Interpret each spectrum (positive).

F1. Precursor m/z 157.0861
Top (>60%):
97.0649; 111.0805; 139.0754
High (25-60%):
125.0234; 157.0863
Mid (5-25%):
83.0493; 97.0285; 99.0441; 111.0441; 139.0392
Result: Likely formula C8H12O3 ([M+H]+, ion C8H13O3+). (p = 0.81). RT 0.5 min.
Peaks: 83.0493: C5H7O+ (loss of C3H6O2) | 97.0285: C5H5O2+ (loss of C3H8O) | 97.0649: C6H9O+ (loss of C2H4O2) | 99.0441: C5H7O2+ (loss of C3H6O) | 111.0441: C6H7O2+ (loss of C2H6O) | 111.0805: C7H11O+ (loss of CH2O2) | 139.0754: C8H11O2+ (loss of H2O) | 157.0863: C8H13O3+ (precursor)

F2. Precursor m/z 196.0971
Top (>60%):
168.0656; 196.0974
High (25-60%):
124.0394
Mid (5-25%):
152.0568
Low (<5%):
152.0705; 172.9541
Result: Likely formula C10H14NO3 ([M]+, ion C10H14NO3+). (p = 0.84). RT 0.4 min.
Peaks: 124.0394: C6H6NO2+ (loss of C4H8O) | 168.0656: C8H10NO3+ (loss of C2H4) | 196.0974: C10H14NO3+ (precursor)
Ranked candidates for C10H14NO3 [M]+: CCOC(=O)c1ccc[n+](CCO)c1 (in silico), p=17% | CCOC(=O)c1cc[n+](CCO)cc1 (in silico), p=4% | not listed, p=79%

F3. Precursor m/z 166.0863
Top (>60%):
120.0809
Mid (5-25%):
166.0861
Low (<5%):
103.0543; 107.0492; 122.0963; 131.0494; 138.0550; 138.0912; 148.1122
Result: C9H11NO2, seen as [M+H]+. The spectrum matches Phenylalanine, C(c1ccccc1)C(N)C(=O)O (MSI level 2). Regioisomers cannot be ruled out by MS2. Class: Organic acids and derivatives > Carboxylic acids and derivatives. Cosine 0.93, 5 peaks. RT 0.6 min.
Peaks: 103.0543: C8H7+ (loss of CH5NO2) | 107.0492: C7H7O+ (loss of C2H5NO) | 120.0809: C8H10N+ (loss of CH2O2) | 131.0494: C9H7O+ (loss of H2O + NH3) | 166.0861: C9H12NO2+ (precursor)

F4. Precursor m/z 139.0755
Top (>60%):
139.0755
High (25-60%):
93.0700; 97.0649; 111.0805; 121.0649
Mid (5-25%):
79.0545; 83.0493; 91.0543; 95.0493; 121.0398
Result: Composition C8H11O2+; not identified further. (p = 1.00). RT 0.5 min.
Peaks: 79.0545: C6H7+ (loss of C2H4O2) | 83.0493: C5H7O+ (loss of C3H4O) | 91.0543: C7H7+ (loss of CH4O2) | 93.0700: C7H9+ (loss of CH2O2) | 95.0493: C6H7O+ (loss of C2H4O) | 97.0649: C6H9O+ (loss of C2H2O) | 111.0805: C7H11O+ (loss of CO) | 121.0649: C8H9O+ (loss of H2O) | 139.0755: C8H11O2+ (precursor)

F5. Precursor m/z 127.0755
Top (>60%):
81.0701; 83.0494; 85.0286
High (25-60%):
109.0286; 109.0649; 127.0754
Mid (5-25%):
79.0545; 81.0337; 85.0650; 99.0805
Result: Composition C7H11O2+; not identified further. (p = 1.00). RT 0.6 min.
Peaks: 79.0545: C6H7+ (loss of CH4O2) | 81.0337: C5H5O+ (loss of C2H6O) | 81.0701: C6H9+ (loss of CH2O2) | 83.0494: C5H7O+ (loss of C2H4O) | 85.0286: C4H5O2+ (loss of C3H6) | 85.0650: C5H9O+ (loss of C2H2O) | 99.0805: C6H11O+ (loss of CO) | 109.0649: C7H9O+ (loss of H2O) | 127.0754: C7H11O2+ (precursor)

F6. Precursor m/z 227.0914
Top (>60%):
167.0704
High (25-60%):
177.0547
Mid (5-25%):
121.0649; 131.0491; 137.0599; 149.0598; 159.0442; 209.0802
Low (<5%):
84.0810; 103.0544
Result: Likely formula C11H14O5 ([M+H]+, ion C11H15O5+). (p = 0.97). RT 0.5 min.
Peaks: 121.0649: C8H9O+ | 131.0491: C9H7O+ (loss of C2H8O4) | 137.0599: C8H9O2+ (loss of C3H6O3) | 149.0598: C9H9O2+ (loss of C2H6O3) | 159.0442: C10H7O2+ (loss of CH8O3) | 167.0704: C9H11O3+ (loss of C2H4O2) | 177.0547: C10H9O3+ (loss of CH6O2) | 209.0802: C11H13O4+ (loss of H2O)

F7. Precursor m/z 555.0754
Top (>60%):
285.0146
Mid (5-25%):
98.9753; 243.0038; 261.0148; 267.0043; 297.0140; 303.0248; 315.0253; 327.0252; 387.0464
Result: Unassigned. RT 0.4 min.

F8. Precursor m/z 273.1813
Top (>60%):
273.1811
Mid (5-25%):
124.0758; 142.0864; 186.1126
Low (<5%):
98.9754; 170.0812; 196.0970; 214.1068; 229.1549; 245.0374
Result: Composition C13H25N2O4+; not identified further. (p = 0.99). RT 0.4 min.
Peaks: 124.0758: C7H10NO+ | 142.0864: C7H12NO2+ | 170.0812: C8H12NO3+ | 186.1126: C9H16NO3+ (loss of C4H9NO) | 196.0970: C10H14NO3+ (loss of C3H11NO) | 214.1068: C10H16NO4+ (loss of C3H9N) | 229.1549: C11H21N2O3+ (loss of C2H4O) | 273.1811: C13H25N2O4+ (precursor)

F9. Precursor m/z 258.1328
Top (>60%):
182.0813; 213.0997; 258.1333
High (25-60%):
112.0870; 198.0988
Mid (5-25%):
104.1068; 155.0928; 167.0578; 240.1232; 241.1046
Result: Likely formula C12H19NO5 ([M+H]+, ion C12H20NO5+). (p = 0.91). RT 0.5 min.
Peaks: 104.1068: C5H14NO+ | 182.0813: C9H12NO3+ (loss of C3H8O2) | 213.0997: C10H15NO4+• | 240.1232: C12H18NO4+ (loss of H2O) | 258.1333: C12H20NO5+ (precursor)

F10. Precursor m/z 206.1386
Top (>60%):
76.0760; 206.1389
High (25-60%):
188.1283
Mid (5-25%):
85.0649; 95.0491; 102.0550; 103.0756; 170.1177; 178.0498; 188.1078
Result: Level 2: Dexpanthenol | C9H19NO4 | [M+H]+ | CC(C)(CO)C(O)C(=O)NCCCO. (Lipids and lipid-like molecules / Fatty Acyls). RT 0.6 min.
Peaks: 76.0760: C3H10NO+ | 85.0649: C5H9O+ | 95.0491: C6H7O+ | 102.0550: C4H8NO2+ (piece *C(=O)NCCCO) | 103.0756: C5H11O2+ (piece *C(O)C(C)(C)CO) | 170.1177: C9H16NO2+ (loss of 2 H2O) | 188.1283: C9H18NO3+ (loss of H2O) | 206.1389: C9H20NO4+ (precursor)

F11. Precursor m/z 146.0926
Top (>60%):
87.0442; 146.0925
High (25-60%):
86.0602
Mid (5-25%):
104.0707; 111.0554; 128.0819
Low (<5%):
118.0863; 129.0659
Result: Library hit: 4-guanidinobutanoic acid; C5H11N3O2; [M+H]+; N=C(N)NCCCC(=O)O. (Carboxylic acids and derivatives). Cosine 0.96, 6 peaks. RT 0.4 min.
Peaks: 86.0602: C4H8NO+ (loss of CH4N2O) | 87.0442: C4H7O2+ (piece *CCCC(=O)O) | 104.0707: C4H10NO2+ (loss of CH2N2) | 111.0554: C5H7N2O+ (loss of H2O + NH3) | 128.0819: C5H10N3O+ (loss of H2O) | 129.0659: C5H9N2O2+ (loss of NH3) | 146.0925: C5H12N3O2+ (precursor)

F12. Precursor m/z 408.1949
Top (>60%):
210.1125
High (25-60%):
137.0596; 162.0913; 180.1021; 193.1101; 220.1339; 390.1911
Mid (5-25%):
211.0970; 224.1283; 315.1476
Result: Unassigned. RT 0.5 min.

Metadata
Organism listed for the study: Homo sapiens
Instrument: Q Exactive
Run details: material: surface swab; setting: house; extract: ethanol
Data set: Homechem LCMS data
